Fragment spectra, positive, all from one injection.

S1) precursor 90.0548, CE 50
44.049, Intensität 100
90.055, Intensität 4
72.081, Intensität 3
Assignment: Ion formula C3H8NO2+; adduct and structure open. Elutes at 407 s.
Peaks:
  44.049: C2H6N+ (CH2O2 lost)
  90.055: precursor
Chance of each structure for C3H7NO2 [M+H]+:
  Alanine, CC(N)C(=O)O (0.05)
  Sarcosine, CNCC(=O)O (0.05)
  beta-Alanine, NCCC(=O)O (0.04)
  something else (0.86)

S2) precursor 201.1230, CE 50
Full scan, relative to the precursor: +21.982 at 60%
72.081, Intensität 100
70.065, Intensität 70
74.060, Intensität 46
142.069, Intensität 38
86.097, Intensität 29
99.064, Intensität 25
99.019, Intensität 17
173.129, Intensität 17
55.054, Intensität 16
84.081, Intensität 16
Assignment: Ion formula C9H17N2O3+; adduct and structure open. Elutes at 408 s.
Peaks:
  55.054: C4H7+
  70.065: C4H8N+
  72.081: C4H10N+
  74.060: C3H8NO+
  84.081: C5H10N+
  86.097: C5H12N+
  99.019: C3H3N2O2+
  173.129: C8H17N2O2+ (CO lost)

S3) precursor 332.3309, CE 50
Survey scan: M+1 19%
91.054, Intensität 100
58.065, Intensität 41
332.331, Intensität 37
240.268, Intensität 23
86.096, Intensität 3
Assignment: Ion formula C23H42N+; adduct and structure open. Class: Benzene and substituted derivatives. Elutes at 408 s.
Peaks:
  58.065: C3H8N+
  91.054: C7H7+
  240.268: C16H34N+ (C7H8 lost)
  332.331: precursor

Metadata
Organism: Escherichia coli
Instrument: Thermo Orbitrap Exploris 240
Strain: clinical isolate
Time: 0 h
Dose: 4x MIC
Material: culture supernatant
Project: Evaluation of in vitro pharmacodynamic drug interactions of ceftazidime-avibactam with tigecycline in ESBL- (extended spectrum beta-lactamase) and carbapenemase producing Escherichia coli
